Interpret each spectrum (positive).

{"spectrum": "S1", "parentMz": 245.1019, "z": "1+", "peaks": [[245.1019, 32.5, "C11H17O6+ (precursor)"], [227.0914, 92.3, "C11H15O5+ loss of H2O"], [213.0754, 2.9], [209.0809, 79.5, "C11H13O4+ loss of 2 H2O"], [199.0961, 9.3, "C10H15O4+ loss of CH2O2"], [195.0655, 12.1, "C10H11O4+ loss of CH6O2"], [191.0703, 24.7, "C11H11O3+ loss of 3 H2O"], [185.0062, 6.9], [184.9768, 5.3], [181.0859, 53.2, "C10H13O3+ loss of CH2O2 + H2O"], [177.0544, 20.4, "C10H9O3+ loss of CH8O3"], [167.0702, 13.7, "C9H11O3+ loss of C2H6O3"], [166.9956, 6.1], [163.0753, 45.0, "C10H11O2+ loss of CH6O4"], [151.0753, 20.2, "C9H11O2+ loss of C2H6O4"], [149.0598, 85.6, "C9H9O2+ loss of C2H8O4"], [139.0754, 12.7, "C8H11O2+ loss of C3H6O4"], [137.0598, 8.8, "C8H9O2+ loss of C3H8O4"], [135.0801, 8.8, "C9H11O+ loss of C2H6O5"], [133.0650, 21.0, "C9H9O+ loss of C2H8O5"], [132.0571, 16.7, "C9H8O+•"], [131.0493, 32.4, "C9H7O+ loss of C2H10O5"], [123.0806, 6.6, "C8H11O+ loss of C3H6O5"], [121.0650, 100.0, "C8H9O+ loss of C3H8O5"], [119.0495, 7.9, "C8H7O+ loss of C3H10O5"], [107.0496, 2.8], [105.0703, 93.0, "C8H9+ loss of C3H8O6"], [105.0340, 2.7], [103.0546, 43.7, "C8H7+ loss of C3H10O6"], [95.0496, 6.0, "C6H7O+ loss of C5H10O5"], [93.0705, 31.7, "C7H9+ loss of C4H8O6"], [91.0547, 18.8, "C7H7+ loss of C4H10O6"], [88.9533, 5.5], [87.0448, 16.9, "C4H7O2+ loss of C7H10O4"], [79.0550, 23.8, "C6H7+ loss of C5H10O6"], [55.0187, 6.0, "C3H3O+ loss of C8H14O5"]]}
ID: C11H17O6+; most likely C11H16O6 as [M+H]+. No structure assigned. Retention time: 0.8 min.
Structure candidates for C11H16O6 [M+H]+, most likely first: 0.13 COC(=O)C1C(O)OC2OCC3C(O)CC1C23 | 0.87 not listed

{"spectrum": "S2", "parentMz": 169.0861, "z": "1+", "peaks": [[169.0862, 45.8, "C9H13O3+ (precursor)"], [151.0756, 100.0, "C9H11O2+ loss of H2O"], [150.9514, 2.9], [133.0651, 10.4, "C9H9O+ loss of 2 H2O"], [123.0807, 7.1, "C8H11O+ loss of CH2O2"], [123.0445, 6.4, "C7H7O2+ loss of C2H6O"], [121.0652, 18.2, "C8H9O+ loss of CH4O2"], [119.0607, 3.4], [109.0654, 3.6, "C7H9O+ loss of C2H4O2"], [107.0861, 16.1, "C8H11+ loss of CH2O3"], [105.0704, 32.9, "C8H9+ loss of CH2O2 + H2O"], [95.0862, 2.6, "C7H11+ loss of C2H2O3"], [91.0549, 10.9, "C7H7+ loss of C2H6O3"], [79.0551, 20.9, "C6H7+ loss of C3H6O3"], [61.0116, 4.3]]}
ID: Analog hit: Loliolide | CC1(C)CC(O)CC2(C)OC(=O)C=C12 | [M+H]+ | delta -28.0313 | -C2H4. Likely C9H12O3, observed as [M+H]+. Treat the relationship as a lead only. Retention time: 1.0 min.

{"spectrum": "S3", "parentMz": 127.1118, "z": "1+", "peaks": [[127.1120, 100.0, "C8H15O+ (precursor)"], [116.0057, 1.8], [109.1016, 1.8, "C8H13+ loss of H2O"], [107.0005, 0.6], [98.0730, 0.8], [97.1018, 0.7], [86.0044, 2.4], [85.1021, 0.7], [83.0863, 12.6, "C6H11+ loss of C2H4O"], [81.0706, 0.6], [76.9989, 0.7], [71.0865, 1.0, "C5H11+ loss of C3H4O"], [71.0500, 1.3, "C4H7O+ loss of C4H8"], [69.0708, 7.5, "C5H9+ loss of C3H6O"], [67.0552, 1.4, "C5H7+ loss of C3H8O"], [62.0195, 0.8], [59.0502, 1.0, "C3H7O+ loss of C5H8"], [57.0708, 1.7, "C4H9+ loss of C4H6O"], [57.0345, 22.6, "C3H5O+ loss of C5H10"], [55.0552, 3.2, "C4H7+ loss of C4H8O"]]}
ID: Composition C8H15O+; not identified further. Retention time: 0.9 min.

{"spectrum": "S4", "parentMz": 229.1074, "z": "1+", "peaks": [[229.1072, 28.1, "C11H17O5+ (precursor)"], [211.0968, 23.5, "C11H15O4+ loss of H2O"], [197.0814, 7.2, "C10H13O4+ loss of CH4O"], [193.0866, 3.7], [179.0704, 25.3, "C10H11O3+ loss of CH6O2"], [169.0862, 32.7, "C9H13O3+ loss of C2H4O2"], [168.9617, 3.9], [165.0913, 45.5, "C10H13O2+ loss of CH2O2 + H2O"], [153.0911, 3.3], [151.0756, 63.5, "C9H11O2+ loss of C2H6O3"], [150.9513, 9.8], [141.0548, 3.3], [133.0651, 42.0, "C9H9O+ loss of C2H8O4"], [123.0807, 14.9, "C8H11O+ loss of C3H6O4"], [121.0651, 4.8, "C8H9O+ loss of C3H8O4"], [109.0653, 13.3, "C7H9O+ loss of C4H8O4"], [107.0861, 7.4, "C8H11+ loss of C3H6O5"], [105.0704, 100.0, "C8H9+ loss of C3H8O5"], [97.0655, 4.5, "C6H9O+ loss of C5H8O4"], [95.0862, 15.6, "C7H11+ loss of C4H6O5"], [95.0498, 10.9, "C6H7O+ loss of C5H10O4"], [81.0707, 6.4, "C6H9+ loss of C5H8O5"], [79.0550, 4.4, "C6H7+ loss of C5H10O5"], [61.0116, 4.9]]}
ID: C11H17O5+; most likely C11H16O5 as [M+H]+. No structure assigned. Retention time: 1.1 min.
Structure candidates for C11H16O5 [M+H]+, most likely first: 0.04 COC(=O)C1C(=O)OCC2C(C)CC(O)C12 | 0.04 COC1OC2(C)C(O)CC3C1COC(=O)C32 | 0.03 COC(=O)C1COC(=O)C2C(C)C(O)CC12 | 0.89 not listed

{"spectrum": "S5", "parentMz": 192.1595, "z": "1+", "peaks": [[192.1596, 100.0, "C9H22NO3+ (precursor)"], [174.1491, 82.6, "C9H20NO2+ loss of H2O"], [168.9616, 5.4], [156.1384, 22.8, "C9H18NO+ loss of 2 H2O"], [150.9511, 16.5], [120.9407, 1.7], [116.1073, 12.2, "C6H14NO+ loss of C3H8O2"], [114.0917, 6.5, "C6H12NO+ loss of C3H10O2"], [98.0970, 40.4, "C6H12N+ loss of C3H10O3"], [81.0705, 1.9, "C6H9+ loss of C3H13NO3"], [79.0220, 8.6], [72.9377, 1.7], [61.0116, 12.6], [59.0501, 9.6, "C3H7O+ loss of C6H15NO2"]]}
ID: [M+H]+ of Triisopropanolamine (C9H21NO3); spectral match. CC(O)CN(CC(C)O)CC(C)O. Retention time: 0.3 min.

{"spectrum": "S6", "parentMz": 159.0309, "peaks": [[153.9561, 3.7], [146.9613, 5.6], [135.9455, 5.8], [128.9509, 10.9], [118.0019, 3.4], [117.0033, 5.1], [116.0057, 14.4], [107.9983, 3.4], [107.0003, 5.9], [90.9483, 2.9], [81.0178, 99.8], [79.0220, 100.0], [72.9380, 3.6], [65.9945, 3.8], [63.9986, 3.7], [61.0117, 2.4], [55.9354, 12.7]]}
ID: Not annotated. Retention time: 1.2 min.

{"spectrum": "S7", "parentMz": 201.1117, "z": "1+", "peaks": [[201.1095, 29.1], [183.1012, 12.5, "C10H15O3+ loss of H2O"], [165.0909, 55.9, "C10H13O2+ loss of 2 H2O"], [155.0703, 4.4, "C8H11O3+ loss of C2H6O"], [154.9473, 3.8], [153.0907, 11.6, "C9H13O2+ loss of CH4O2"], [147.0804, 61.5, "C10H11O+ loss of 3 H2O"], [137.0961, 20.0, "C9H13O+ loss of CH2O2 + H2O"], [135.0804, 12.0, "C9H11O+ loss of CH6O3"], [129.0698, 4.7, "C10H9+ loss of H8O4"], [125.0959, 8.6, "C8H13O+ loss of C2H4O3"], [123.0807, 4.1, "C8H11O+ loss of C2H6O3"], [123.0443, 4.3, "C7H7O2+ loss of C3H10O2"], [121.1016, 4.8], [119.0857, 100.0, "C9H11+ loss of CH6O4"], [117.0701, 6.1, "C9H9+ loss of CH8O4"], [111.0443, 8.7, "C6H7O2+ loss of C4H10O2"], [109.1014, 13.2, "C8H13+ loss of C2H4O4"], [109.0652, 4.4, "C7H9O+ loss of C3H8O3"], [107.0859, 60.5, "C8H11+ loss of C2H6O4"], [105.0703, 5.2, "C8H9+ loss of C2H8O4"], [97.0286, 7.7, "C5H5O2+ loss of C5H12O2"], [95.0859, 10.0, "C7H11+ loss of C3H6O4"], [95.0496, 4.7, "C6H7O+ loss of C4H10O3"], [93.0704, 42.2, "C7H9+ loss of C3H8O4"], [91.0547, 30.5, "C7H7+ loss of C3H10O4"], [85.0654, 15.3, "C5H9O+ loss of C5H8O3"], [81.0705, 6.1, "C6H9+ loss of C4H8O4"], [79.0549, 12.5, "C6H7+ loss of C4H10O4"], [71.0498, 4.6, "C4H7O+ loss of C6H10O3"], [67.0550, 11.7, "C5H7+ loss of C5H10O4"]]}
ID: C10H17O4+; most likely C10H16O4 as [M+H]+. No structure assigned. Retention time: 0.7 min.

{"spectrum": "S8", "parentMz": 272.1859, "z": "1+", "peaks": [[272.1859, 83.1, "C14H26NO4+ (precursor)"], [211.9645, 5.0], [193.9537, 11.5], [149.9636, 3.5], [140.1439, 6.1, "C9H18N+ loss of C5H8O4"], [133.9323, 2.7], [123.1172, 26.5, "C9H15+ loss of C5H11NO4"], [116.9298, 5.0], [115.0394, 8.6, "C5H7O3+ loss of C9H19NO"], [103.9221, 3.8], [84.0815, 7.1, "C5H10N+ loss of C9H16O4"], [81.0707, 13.1, "C6H9+ loss of C8H17NO4"], [58.0662, 100.0, "C3H8N+"]]}
ID: C14H26NO4+; most likely C14H25NO4 as [M+H]+. No structure assigned. Class: Fatty Acyls. Retention time: 1.2 min.
Structure candidates for C14H25NO4 [M+H]+, most likely first: 0.25 COC(=O)CCC(=O)OC1CC(C)(C)NC(C)(C)C1 | 0.23 CC1(C)CC(OC(=O)CCCC(=O)O)CC(C)(C)N1 | 0.04 CC(CC(=O)OC1CC(C)(C)NC(C)(C)C1)C(=O)O | 0.48 not listed

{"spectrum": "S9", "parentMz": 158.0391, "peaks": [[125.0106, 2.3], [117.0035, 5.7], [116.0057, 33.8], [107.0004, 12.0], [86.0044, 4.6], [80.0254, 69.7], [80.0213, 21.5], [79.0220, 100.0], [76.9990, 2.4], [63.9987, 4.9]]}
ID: No confident match or formula. Retention time: 0.5 min.

{"spectrum": "S10", "parentMz": 183.1016, "z": "1+", "peaks": [[183.1018, 51.9, "C10H15O3+ (precursor)"], [165.0911, 65.8, "C10H13O2+ loss of H2O"], [159.9693, 5.4], [155.1067, 26.7, "C9H15O2+ loss of CO"], [154.9474, 7.6], [147.0803, 21.7, "C10H11O+ loss of 2 H2O"], [141.9583, 2.7], [141.0911, 11.9, "C8H13O2+ loss of C2H2O"], [137.0962, 54.2, "C9H13O+ loss of CH2O2"], [127.0758, 17.7, "C7H11O2+ loss of C3H4O"], [125.0599, 92.6, "C7H9O2+ loss of C3H6O"], [123.0807, 58.6, "C8H11O+ loss of C2H4O2"], [119.0859, 23.4, "C9H11+ loss of CH2O2 + H2O"], [113.9641, 16.1], [113.0601, 2.3], [109.1017, 15.2, "C8H13+ loss of C2H2O3"], [109.0651, 7.2, "C7H9O+ loss of C3H6O2"], [105.0703, 8.6, "C8H9+ loss of C2H6O3"], [101.0602, 3.0], [99.0446, 100.0, "C5H7O2+ loss of C5H8O"], [97.0653, 52.4, "C6H9O+ loss of C4H6O2"], [95.0861, 41.2, "C7H11+ loss of C3H4O3"], [95.0497, 7.8, "C6H7O+ loss of C4H8O2"], [93.0705, 36.8, "C7H9+ loss of C3H6O3"], [91.0549, 5.2, "C7H7+ loss of C3H8O3"], [87.0448, 6.3, "C4H7O2+ loss of C6H8O"], [85.0655, 4.9, "C5H9O+ loss of C5H6O2"], [85.0293, 11.7, "C4H5O2+ loss of C6H10O"], [83.0498, 6.5, "C5H7O+ loss of C5H8O2"], [81.0706, 16.0, "C6H9+ loss of C4H6O3"], [79.0550, 6.4, "C6H7+ loss of C4H8O3"], [71.0500, 20.5, "C4H7O+ loss of C6H8O2"], [69.0706, 6.3, "C5H9+ loss of C5H6O3"], [69.0342, 6.3, "C4H5O+ loss of C6H10O2"], [67.0551, 9.5, "C5H7+ loss of C5H8O3"], [55.0552, 6.6, "C4H7+ loss of C6H8O3"]]}
ID: Composition C10H15O3+; not identified further. Retention time: 1.1 min.

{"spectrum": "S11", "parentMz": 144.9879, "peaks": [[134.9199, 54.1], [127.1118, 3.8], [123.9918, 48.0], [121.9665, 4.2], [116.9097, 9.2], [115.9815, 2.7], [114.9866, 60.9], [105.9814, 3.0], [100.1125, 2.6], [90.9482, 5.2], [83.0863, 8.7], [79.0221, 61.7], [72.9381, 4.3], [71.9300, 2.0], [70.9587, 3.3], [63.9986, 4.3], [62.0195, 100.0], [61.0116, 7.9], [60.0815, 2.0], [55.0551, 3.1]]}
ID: Unknown. Retention time: 1.1 min.

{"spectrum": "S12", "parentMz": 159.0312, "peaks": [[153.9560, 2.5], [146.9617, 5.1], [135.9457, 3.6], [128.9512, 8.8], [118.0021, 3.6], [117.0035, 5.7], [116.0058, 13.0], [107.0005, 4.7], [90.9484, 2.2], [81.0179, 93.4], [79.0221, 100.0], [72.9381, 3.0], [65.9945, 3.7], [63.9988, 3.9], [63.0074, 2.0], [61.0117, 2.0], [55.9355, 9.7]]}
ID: No confident match or formula. Retention time: 1.1 min.

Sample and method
Organism or sample type: Cerbera manghas
Instrument: Q Exactive
Preparation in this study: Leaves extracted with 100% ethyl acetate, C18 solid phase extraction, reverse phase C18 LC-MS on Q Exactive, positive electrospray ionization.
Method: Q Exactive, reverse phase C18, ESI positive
Material: leaves
Extract: ethyl acetate (100%)
Title: sdiv ecometabolomics toydataset
Keywords: ecometabolomics
MassIVE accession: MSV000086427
